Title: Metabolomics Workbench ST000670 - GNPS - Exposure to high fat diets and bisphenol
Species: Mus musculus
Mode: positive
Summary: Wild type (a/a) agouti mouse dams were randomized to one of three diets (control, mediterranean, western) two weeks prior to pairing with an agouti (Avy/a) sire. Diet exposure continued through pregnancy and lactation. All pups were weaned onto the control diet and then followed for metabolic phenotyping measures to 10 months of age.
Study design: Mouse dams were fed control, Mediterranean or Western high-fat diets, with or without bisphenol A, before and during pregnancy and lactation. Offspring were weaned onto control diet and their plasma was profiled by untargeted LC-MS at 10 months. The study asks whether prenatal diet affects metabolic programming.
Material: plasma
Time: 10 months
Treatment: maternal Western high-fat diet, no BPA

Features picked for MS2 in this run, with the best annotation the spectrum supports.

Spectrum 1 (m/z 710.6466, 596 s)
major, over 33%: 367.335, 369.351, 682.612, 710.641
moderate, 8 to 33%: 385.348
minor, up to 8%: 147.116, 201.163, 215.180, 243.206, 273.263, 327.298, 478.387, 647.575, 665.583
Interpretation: The ion is C47H84NO3+. Likely class: Steroids and steroid derivatives.
Peaks: 367.335 = C27H43+ | 369.351 = C27H45+ | 385.348 = C27H45O+ | 647.575 = C45H75O2+ (C2H9NO lost) | 682.612 = C45H80NO3+ (C2H4 lost) | 710.641 = C47H84NO3+ (precursor)

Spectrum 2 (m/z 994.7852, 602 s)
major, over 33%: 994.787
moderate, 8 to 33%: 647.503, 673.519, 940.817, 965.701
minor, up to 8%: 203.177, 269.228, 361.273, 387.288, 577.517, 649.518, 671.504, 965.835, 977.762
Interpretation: [M+NH4]+ of TG 62:13, C65H100O6 (rule-based lipid annotation).
Peaks: 269.228 = C20H29+ | 361.273 = C23H37O3+ | 387.288 = C25H39O3+ | 577.517 = C37H69O4+ | 647.503 = C43H67O4+ | 649.518 = C43H69O4+ | 671.504 = C45H67O4+ | 673.519 = C45H69O4+ | 977.762 = C65H101O6+ (NH3 lost) | 994.787 = C65H104NO6+ (precursor)

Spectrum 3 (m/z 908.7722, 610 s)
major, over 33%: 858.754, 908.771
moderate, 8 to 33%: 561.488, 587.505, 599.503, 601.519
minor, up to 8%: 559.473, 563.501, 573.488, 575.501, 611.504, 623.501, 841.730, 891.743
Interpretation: The ion is C58H102NO6+. Likely class: Glycerolipids.
Peaks: 559.473 = C36H63O4+ | 561.488 = C36H65O4+ | 563.501 = C36H67O4+ | 573.488 = C37H65O4+ | 575.501 = C37H67O4+ | 587.505 = C38H67O4+ | 599.503 = C39H67O4+ | 601.519 = C39H69O4+ | 611.504 = C40H67O4+ | 623.501 = C41H67O4+ | 841.730 = C54H97O6+ (C4H5N lost) | 858.754 = C54H100NO6+ (C4H2 lost) | 891.743 = C58H99O6+ (NH3 lost) | 908.771 = C58H102NO6+ (precursor)

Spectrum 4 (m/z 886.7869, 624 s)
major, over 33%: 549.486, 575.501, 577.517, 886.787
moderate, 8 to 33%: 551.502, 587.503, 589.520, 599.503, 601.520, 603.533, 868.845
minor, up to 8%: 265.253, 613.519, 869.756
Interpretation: Tentative composition C56H104NO6+.
Peaks: 549.486 = C35H65O4+ | 551.502 = C35H67O4+ | 575.501 = C37H67O4+ | 577.517 = C37H69O4+ | 587.503 = C38H67O4+ | 589.520 = C38H69O4+ | 599.503 = C39H67O4+ | 601.520 = C39H69O4+ | 603.533 = C39H71O4+ | 613.519 = C40H69O4+ | 869.756 = C56H101O6+ (NH3 lost) | 886.787 = C56H104NO6+ (precursor)

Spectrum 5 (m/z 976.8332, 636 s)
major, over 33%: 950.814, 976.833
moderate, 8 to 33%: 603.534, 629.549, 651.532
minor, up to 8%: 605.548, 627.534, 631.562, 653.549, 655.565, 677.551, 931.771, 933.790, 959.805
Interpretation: The ion is C63H110NO6+. Likely class: Glycerolipids.
Peaks: 603.534 = C39H71O4+ | 605.548 = C39H73O4+ | 627.534 = C41H71O4+ | 629.549 = C41H73O4+ | 651.532 = C43H71O4+ | 653.549 = C43H73O4+ | 655.565 = C43H75O4+ | 677.551 = C45H73O4+ | 931.771 = C61H103O6+ (C2H7N lost) | 933.790 = C61H105O6+ (C2H5N lost) | 950.814 = C61H108NO6+ (C2H2 lost) | 959.805 = C63H107O6+ (NH3 lost) | 976.833 = C63H110NO6+ (precursor)

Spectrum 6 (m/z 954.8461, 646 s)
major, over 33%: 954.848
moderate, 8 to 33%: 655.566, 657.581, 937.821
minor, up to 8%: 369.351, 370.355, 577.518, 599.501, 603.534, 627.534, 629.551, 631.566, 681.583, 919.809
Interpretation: Lipid: TG 58:5 (C61H108O6, [M+NH4]+).
Peaks: 369.351 = C27H45+ | 577.518 = C37H69O4+ | 599.501 = C39H67O4+ | 603.534 = C39H71O4+ | 627.534 = C41H71O4+ | 629.551 = C41H73O4+ | 631.566 = C41H75O4+ | 655.566 = C43H75O4+ | 657.581 = C43H77O4+ | 681.583 = C45H77O4+ | 919.809 = C61H107O5+ (H2O + NH3 lost) | 937.821 = C61H109O6+ (NH3 lost) | 954.848 = C61H112NO6+ (precursor)

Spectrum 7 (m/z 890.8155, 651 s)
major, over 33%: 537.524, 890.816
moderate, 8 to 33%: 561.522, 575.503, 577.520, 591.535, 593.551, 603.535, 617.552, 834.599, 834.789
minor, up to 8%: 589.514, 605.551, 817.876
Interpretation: The ion is C56H108NO6+. Likely class: Glycerolipids.
Peaks: 537.524 = C35H69O3+ | 561.522 = C37H69O3+ | 575.503 = C37H67O4+ | 577.520 = C37H69O4+ | 591.535 = C38H71O4+ | 593.551 = C38H73O4+ | 603.535 = C39H71O4+ | 605.551 = C39H73O4+ | 617.552 = C40H73O4+ | 834.789 = C53H104NO5+ (C3H4O lost) | 890.816 = C56H108NO6+ (precursor)

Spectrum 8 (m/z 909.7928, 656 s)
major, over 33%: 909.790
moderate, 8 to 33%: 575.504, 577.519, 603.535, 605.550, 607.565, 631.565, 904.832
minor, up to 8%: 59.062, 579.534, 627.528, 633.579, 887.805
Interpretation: Tentative composition C57H106NaO6+.
